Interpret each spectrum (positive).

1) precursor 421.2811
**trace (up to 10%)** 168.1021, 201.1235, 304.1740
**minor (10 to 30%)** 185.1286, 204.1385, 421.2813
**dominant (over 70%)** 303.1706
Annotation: Fragment formulas: 303.1706 C17H23N2O3+, 204.1385 C13H18NO+, 185.1286 C9H17N2O2+. Ion C22H37N4O4+, likely [M+H]+ of C22H36N4O4; structure open. Likely class: Benzene and substituted derivatives. (p = 0.97). tR 168 s.
Structure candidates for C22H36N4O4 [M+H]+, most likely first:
  NCCCCCN(O)C(=O)CCC(=O)NCCCCCNC(=O)Cc1ccccc1 (in silico) 0.20
  something else 0.80

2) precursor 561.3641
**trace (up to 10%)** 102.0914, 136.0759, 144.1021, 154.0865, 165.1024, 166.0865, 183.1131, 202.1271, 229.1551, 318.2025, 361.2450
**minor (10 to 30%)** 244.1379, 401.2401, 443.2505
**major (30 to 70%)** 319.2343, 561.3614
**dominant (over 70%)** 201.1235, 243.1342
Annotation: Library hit: deferoxamine; C25H48N6O8; [M+H]+; CC(=O)N(O)CCCCCNC(=O)CCC(=O)N(O)CCCCCNC(=O)CCC(=O)N(O)CCCCCN. Class: Carboxylic acids and derivatives. tR 180 s.

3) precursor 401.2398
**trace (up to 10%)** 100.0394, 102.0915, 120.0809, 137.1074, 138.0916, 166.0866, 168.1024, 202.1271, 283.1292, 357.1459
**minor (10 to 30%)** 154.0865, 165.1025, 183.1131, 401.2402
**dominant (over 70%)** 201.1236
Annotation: [M+H]+ of C18H32N4O6. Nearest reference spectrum Bisucaberin, N1(O)CCCCCNC(=O)CCC(=O)N(O)CCCCCNC(=O)CCC1=O; the fit is partial, so an isomer is as likely. Compound class: Phenylpropanoids and polyketides > Macrolactams. tR 144 s.

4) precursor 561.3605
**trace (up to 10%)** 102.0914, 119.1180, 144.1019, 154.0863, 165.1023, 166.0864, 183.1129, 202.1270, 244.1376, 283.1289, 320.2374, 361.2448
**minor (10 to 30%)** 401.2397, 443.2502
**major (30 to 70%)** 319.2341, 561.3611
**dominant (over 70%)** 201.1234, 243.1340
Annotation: Peaks explained: 443.2502 C20H35N4O7+, 319.2341 C14H31N4O4+. Neutral formula C25H48N6O8 ([M+H]+); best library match deferoxamine, SMILES CC(=O)N(O)CCCCCNC(=O)CCC(=O)N(O)CCCCCNC(=O)CCC(=O)N(O)CCCCCN. (Carboxylic acids and derivatives). tR 133 s.

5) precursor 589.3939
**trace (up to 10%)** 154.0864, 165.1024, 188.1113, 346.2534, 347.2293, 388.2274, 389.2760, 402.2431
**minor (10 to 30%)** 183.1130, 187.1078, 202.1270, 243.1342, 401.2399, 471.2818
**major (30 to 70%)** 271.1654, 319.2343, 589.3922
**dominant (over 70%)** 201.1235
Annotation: Fragment formulas: 471.2818 C22H39N4O7+, 401.2399 C18H33N4O6+, 319.2343 C14H31N4O4+, 183.1130 C9H15N2O2+. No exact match. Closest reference: deferoxamine, CC(=O)N(O)CCCCCNC(=O)CCC(=O)N(O)CCCCCNC(=O)CCC(=O)N(O)CCCCCN ([M+H]+ 561.3606), shifted by +28.0313 (+C2H4). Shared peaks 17, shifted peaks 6. So [M+H]+ of C27H52N6O8. The scaffold is a hypothesis. tR 164 s.

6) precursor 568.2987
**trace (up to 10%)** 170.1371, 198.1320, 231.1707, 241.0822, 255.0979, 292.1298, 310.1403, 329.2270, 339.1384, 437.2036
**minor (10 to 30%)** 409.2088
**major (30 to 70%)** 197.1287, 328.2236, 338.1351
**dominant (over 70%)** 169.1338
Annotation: Ion C26H42N5O9+, likely [M+H]+ of C26H41N5O9; structure open. Likely class: Polypeptides. (p = 0.98). tR 182 s.
Structure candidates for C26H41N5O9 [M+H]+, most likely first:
  CC(C)CC(NC(=O)C(NC(=O)C1CCCN1C(=O)C(CCC(=O)O)NC(=O)C1CCC(=O)N1)C(C)C)C(=O)O (in silico) 0.08
  CCC(C)C(NC(=O)C(NC(=O)C1CCCN1C(=O)C(CCC(=O)O)NC(=O)C1CCC(=O)N1)C(C)C)C(=O)O (in silico) 0.03
  something else 0.89

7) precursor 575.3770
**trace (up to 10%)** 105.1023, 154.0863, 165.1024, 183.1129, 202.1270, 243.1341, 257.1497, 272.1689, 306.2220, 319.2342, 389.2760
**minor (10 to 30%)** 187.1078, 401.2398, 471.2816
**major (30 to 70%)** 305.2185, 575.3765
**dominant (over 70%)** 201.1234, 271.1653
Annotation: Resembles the [M+H]+ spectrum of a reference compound (CC(=O)N(O)CCCCNC(=O)CCC(=O)N(O)CCCCCNC(=O)CCC(=O)N(O)CCCCCN, m/z 547.3450); the precursor differs by +C2H4. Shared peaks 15, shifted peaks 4. Formula C26H50N6O8, [M+H]+. The link is tentative. tR 160 s.

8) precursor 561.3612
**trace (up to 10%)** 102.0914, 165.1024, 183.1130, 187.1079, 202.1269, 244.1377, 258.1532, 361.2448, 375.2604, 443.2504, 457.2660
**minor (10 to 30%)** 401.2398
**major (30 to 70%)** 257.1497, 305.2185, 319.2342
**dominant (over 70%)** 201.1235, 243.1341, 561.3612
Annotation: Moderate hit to deferoxamine, CC(=O)N(O)CCCCCNC(=O)CCC(=O)N(O)CCCCCNC(=O)CCC(=O)N(O)CCCCCN; C25H48N6O8 as [M+H]+. The formula is firmer than the structure. Belongs to Carboxylic acids and derivatives. tR 144 s.

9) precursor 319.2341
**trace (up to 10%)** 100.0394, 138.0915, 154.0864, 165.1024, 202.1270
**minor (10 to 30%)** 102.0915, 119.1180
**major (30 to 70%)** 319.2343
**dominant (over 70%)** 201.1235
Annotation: Ion formula C14H31N4O4+; adduct and structure open. May be an in-source fragment. (p = 0.93). tR 139 s.

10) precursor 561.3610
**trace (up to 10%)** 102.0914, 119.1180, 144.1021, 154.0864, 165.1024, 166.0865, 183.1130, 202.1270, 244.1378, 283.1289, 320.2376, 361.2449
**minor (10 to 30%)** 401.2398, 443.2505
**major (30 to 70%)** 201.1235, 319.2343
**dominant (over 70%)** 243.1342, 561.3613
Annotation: Assigned ions: 443.2505 C20H35N4O7+, 401.2398 C18H33N4O6+, 361.2449 C16H33N4O5+, 319.2343 C14H31N4O4+, 183.1130 C9H15N2O2+, 165.1024 C9H13N2O+. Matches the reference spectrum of deferoxamine. Formula C25H48N6O8, ion [M+H]+, structure CC(=O)N(O)CCCCCNC(=O)CCC(=O)N(O)CCCCCNC(=O)CCC(=O)N(O)CCCCCN. Isomers are not excluded. Class: Carboxylic acids and derivatives. tR 139 s.

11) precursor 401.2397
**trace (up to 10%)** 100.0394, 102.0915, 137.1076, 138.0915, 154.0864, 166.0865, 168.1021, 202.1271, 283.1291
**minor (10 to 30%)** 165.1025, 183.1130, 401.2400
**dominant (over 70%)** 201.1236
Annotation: Level 3: C18H32N4O6 | [M+H]+ | Bisucaberin or isomer | O=C1CCC(=O)N(O)CCCCCNC(=O)CCC(=O)N(O)CCCCCN1. (Macrolactams) Co-elutes with scan 5, which gives this ion as a fragment: possibly formed in the source. tR 163 s.

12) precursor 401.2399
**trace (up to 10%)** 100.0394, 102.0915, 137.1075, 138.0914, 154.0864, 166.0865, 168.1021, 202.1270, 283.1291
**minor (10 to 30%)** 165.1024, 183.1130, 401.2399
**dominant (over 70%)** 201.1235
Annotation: C18H32N4O6, seen as [M+H]+. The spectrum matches Bisucaberin, O=C1CCC(=O)N(O)CCCCCNC(=O)CCC(=O)N(O)CCCCCN1 (MSI level 2). Class: Phenylpropanoids and polyketides / Macrolactams. tR 139 s.

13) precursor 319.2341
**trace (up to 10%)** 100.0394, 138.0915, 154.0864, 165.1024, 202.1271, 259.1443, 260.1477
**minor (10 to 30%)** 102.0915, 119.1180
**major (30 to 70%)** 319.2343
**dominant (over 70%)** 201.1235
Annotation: Peaks explained: 119.1180 C5H15N2O+, 102.0915 C5H12NO+. Ion formula C14H31N4O4+; adduct and structure open. May be an in-source fragment. (p = 0.93). tR 144 s.

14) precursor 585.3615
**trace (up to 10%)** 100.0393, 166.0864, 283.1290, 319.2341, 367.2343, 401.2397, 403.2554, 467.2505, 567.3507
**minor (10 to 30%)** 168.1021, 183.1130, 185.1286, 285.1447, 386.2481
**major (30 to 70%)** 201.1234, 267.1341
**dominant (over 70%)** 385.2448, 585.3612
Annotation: Level 2: dehydroxynocardamine | C27H48N6O8 | [M+H]+ | O=C1CCC(=O)NCCCCCN(O)C(=O)CCC(=O)NCCCCCN(O)C(=O)CCC(=O)NCCCCCN1. Compound class: Phenylpropanoids and polyketides > Macrolactams. tR 166 s.

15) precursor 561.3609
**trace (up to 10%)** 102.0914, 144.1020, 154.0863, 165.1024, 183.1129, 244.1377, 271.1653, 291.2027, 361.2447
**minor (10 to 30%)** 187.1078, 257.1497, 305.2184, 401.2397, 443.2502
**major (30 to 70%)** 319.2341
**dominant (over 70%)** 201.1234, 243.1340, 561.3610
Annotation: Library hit: deferoxamine; C25H48N6O8; [M+H]+; C(CC(=O)N(O)CCCCCNC(=O)CCC(=O)N(O)CCCCCN)C(=O)NCCCCCN(O)C(C)=O. No standard was run, so an isomer is possible. Class: Organic acids and derivatives > Carboxylic acids and derivatives. tR 150 s.

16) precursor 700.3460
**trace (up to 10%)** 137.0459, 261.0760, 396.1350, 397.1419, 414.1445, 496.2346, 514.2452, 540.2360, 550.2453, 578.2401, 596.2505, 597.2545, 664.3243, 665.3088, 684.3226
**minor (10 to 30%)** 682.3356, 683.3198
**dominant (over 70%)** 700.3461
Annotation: C35H45F3N7O5+ fits the precursor and fragments; [M+H]+ of C35H44F3N7O5. Structure not assigned. tR 151 s.

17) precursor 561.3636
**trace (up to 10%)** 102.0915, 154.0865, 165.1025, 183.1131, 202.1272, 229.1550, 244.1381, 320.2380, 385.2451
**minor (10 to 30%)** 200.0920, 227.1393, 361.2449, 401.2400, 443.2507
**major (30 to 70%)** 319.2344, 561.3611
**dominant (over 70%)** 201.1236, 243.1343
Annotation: Main product ions: 443.2507 C20H35N4O7+, 319.2344 C14H31N4O4+. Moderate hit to deferoxamine, CC(=O)N(O)CCCCCNC(=O)CCC(=O)N(O)CCCCCNC(=O)CCC(=O)N(O)CCCCCN; C25H48N6O8 as [M+H]+. The formula is firmer than the structure. Belongs to Organic acids and derivatives > Carboxylic acids and derivatives. tR 168 s.

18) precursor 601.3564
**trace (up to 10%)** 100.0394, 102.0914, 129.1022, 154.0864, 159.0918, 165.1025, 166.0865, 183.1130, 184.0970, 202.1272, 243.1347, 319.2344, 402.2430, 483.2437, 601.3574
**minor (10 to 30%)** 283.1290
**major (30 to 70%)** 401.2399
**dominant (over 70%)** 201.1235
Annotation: Assigned ions: 401.2399 C18H33N4O6+, 183.1130 C9H15N2O2+, 165.1025 C9H13N2O+, 154.0864 C8H12NO2+. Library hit: deferrioxamine E; C27H48N6O9; [M+H]+; O=C1CCC(=O)N(O)CCCCCNC(=O)CCC(=O)N(O)CCCCCNC(=O)CCC(=O)N(O)CCCCCN1. Belongs to Phenylpropanoids and polyketides > Macrolactams. tR 155 s.

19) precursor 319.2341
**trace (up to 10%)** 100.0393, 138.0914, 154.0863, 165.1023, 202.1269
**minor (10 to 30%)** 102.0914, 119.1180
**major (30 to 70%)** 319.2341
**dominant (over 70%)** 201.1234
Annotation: Main product ions: 119.1180 C5H15N2O+, 102.0914 C5H12NO+. Ion formula C14H31N4O4+; adduct and structure open. May be an in-source fragment. (p = 0.93). tR 133 s.

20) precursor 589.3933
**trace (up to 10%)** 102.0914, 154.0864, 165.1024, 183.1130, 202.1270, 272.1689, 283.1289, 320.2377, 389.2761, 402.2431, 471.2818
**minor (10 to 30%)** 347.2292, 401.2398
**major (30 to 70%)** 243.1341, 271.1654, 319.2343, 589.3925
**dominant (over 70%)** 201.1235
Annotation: Fragment formulas: 401.2398 C18H33N4O6+, 319.2343 C14H31N4O4+. Level 3: related to the [M+H]+ ion of deferoxamine, CC(=O)N(O)CCCCCNC(=O)CCC(=O)N(O)CCCCCNC(=O)CCC(=O)N(O)CCCCCN, with +C2H4 (+28.0313 Da). (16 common, 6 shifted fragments) Formula C27H52N6O8, [M+H]+. Treat the relationship as a lead only. tR 170 s.

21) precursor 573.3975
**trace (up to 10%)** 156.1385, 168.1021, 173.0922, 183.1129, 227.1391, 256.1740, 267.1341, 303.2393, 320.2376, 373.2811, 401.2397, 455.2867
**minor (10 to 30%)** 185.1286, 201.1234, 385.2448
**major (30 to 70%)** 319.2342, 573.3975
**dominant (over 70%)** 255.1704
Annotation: Ion C27H53N6O7+, likely [M+H]+ of C27H52N6O7; structure open. Likely class: Fatty Acyls. (p = 0.99). tR 157 s.
Structure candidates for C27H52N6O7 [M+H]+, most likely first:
  CCCC=[N+]([O-])CCCCCNC(=O)CCC(=O)N(O)CCCCCNC(=O)CCC(=O)N(O)CCCCCN 0.42
  CCCCC=[N+]([O-])CCCCNC(=O)CCC(=O)N(O)CCCCCNC(=O)CCC(=O)N(O)CCCCCN 0.23
  something else 0.35

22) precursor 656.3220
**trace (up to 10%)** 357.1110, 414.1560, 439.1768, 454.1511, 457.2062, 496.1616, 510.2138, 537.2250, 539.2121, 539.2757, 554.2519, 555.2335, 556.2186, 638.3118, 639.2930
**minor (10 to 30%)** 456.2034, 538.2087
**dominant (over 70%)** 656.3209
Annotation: Main product ions: 639.2930 C32H40FN6O7+, 638.3118 C32H41FN7O6+, 556.2186 C27H31FN5O7+, 538.2087 C27H29FN5O6+, 496.1616 C24H23FN5O6+, 454.1511 C22H21FN5O5+. C32H43FN7O7+ fits the precursor and fragments; [M+H]+ of C32H42FN7O7. Structure not assigned. tR 147 s.

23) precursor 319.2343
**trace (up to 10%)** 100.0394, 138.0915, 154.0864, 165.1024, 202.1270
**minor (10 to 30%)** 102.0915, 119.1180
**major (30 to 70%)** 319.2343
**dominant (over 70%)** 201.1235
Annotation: Fragments: 165.1024 C9H13N2O+, 154.0864 C8H12NO2+, 119.1180 C5H15N2O+, 102.0915 C5H12NO+, 100.0394 C4H6NO2+. Ion formula C14H31N4O4+; adduct and structure open. May be an in-source fragment. (p = 0.93). tR 155 s.

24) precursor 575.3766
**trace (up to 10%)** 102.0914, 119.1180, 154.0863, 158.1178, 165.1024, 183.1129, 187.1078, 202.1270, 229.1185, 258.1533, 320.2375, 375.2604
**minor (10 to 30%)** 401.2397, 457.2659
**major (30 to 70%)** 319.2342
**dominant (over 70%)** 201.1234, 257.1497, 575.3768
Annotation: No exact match. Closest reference: deferoxamine, CC(=O)N(O)CCCCCNC(=O)CCC(=O)N(O)CCCCCNC(=O)CCC(=O)N(O)CCCCCN ([M+H]+ 561.3606), shifted by +14.0157 (+CH2). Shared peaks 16, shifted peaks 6. Likely C26H50N6O8, observed as [M+H]+. Suggests one more CH2 (methylated form or homolog). The link is tentative. tR 151 s.

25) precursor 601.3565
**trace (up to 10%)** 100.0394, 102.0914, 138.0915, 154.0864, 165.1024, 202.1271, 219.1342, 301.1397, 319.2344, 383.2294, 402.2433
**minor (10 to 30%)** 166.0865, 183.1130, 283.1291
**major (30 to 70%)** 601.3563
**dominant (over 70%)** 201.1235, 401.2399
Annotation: [M+H]+ of deferrioxamine E (C27H48N6O9); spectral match. O=C1CCC(=O)N(O)CCCCCNC(=O)CCC(=O)N(O)CCCCCNC(=O)CCC(=O)N(O)CCCCCN1 No standard was run, so an isomer is possible. Belongs to Phenylpropanoids and polyketides / Macrolactams. tR 180 s.

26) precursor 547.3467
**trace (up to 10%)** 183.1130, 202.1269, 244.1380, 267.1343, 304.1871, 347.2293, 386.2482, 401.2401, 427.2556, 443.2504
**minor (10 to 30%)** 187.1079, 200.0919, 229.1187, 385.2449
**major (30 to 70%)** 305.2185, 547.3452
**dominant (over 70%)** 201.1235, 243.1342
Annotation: Fragments: 443.2504 C20H35N4O7+, 427.2556 C20H35N4O6+, 385.2449 C18H33N4O5+, 305.2185 C13H29N4O4+, 200.0919 C9H14NO4+, 187.1079 C8H15N2O3+. Ion C24H47N6O8+, likely [M+H]+ of C24H46N6O8; structure open. Likely class: Fatty Acyls. (p = 0.96). tR 152 s.
Structure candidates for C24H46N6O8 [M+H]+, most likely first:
  CC(=O)N(O)CCCCCNC(=O)CCC(=O)N(O)CCCCCNC(=O)CCC(=O)N(O)CCCCN 0.52
  something else 0.48

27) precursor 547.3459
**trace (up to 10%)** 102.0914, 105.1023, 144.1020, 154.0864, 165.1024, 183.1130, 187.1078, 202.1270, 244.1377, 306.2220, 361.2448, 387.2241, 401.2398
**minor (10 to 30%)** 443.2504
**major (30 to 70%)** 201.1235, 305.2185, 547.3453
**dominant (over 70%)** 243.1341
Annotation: Ion formula C24H47N6O8+; adduct and structure open. Likely class: Fatty Acyls. (p = 1.00). tR 128 s.

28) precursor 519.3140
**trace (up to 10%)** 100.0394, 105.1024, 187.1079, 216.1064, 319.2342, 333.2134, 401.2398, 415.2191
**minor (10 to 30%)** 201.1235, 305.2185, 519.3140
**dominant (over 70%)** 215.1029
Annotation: Fragments: 415.2191 C18H31N4O7+, 305.2185 C13H29N4O4+, 187.1079 C8H15N2O3+. Ion C22H43N6O8+, likely [M+H]+ of C22H42N6O8; structure open. Likely class: Fatty Acyls. (p = 1.00). tR 149 s.

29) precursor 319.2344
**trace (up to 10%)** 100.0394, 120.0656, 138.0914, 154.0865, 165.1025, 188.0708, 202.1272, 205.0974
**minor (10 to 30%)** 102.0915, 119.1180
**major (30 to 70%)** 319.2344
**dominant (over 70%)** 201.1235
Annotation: Ion formula C14H31N4O4+; adduct and structure open. May be an in-source fragment. (p = 0.93). tR 164 s.

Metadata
Source: Streptomyces sp.
MS platform: Q Exactive
Study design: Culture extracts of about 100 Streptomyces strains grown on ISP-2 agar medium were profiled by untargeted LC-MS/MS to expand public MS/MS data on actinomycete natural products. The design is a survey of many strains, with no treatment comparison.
Sample metadata: extract: methanol; time: 14 days; material: culture extract; medium: ISP-2 agar; method: C18 reversed phase, positive mode DDA, Q Exactive
Project: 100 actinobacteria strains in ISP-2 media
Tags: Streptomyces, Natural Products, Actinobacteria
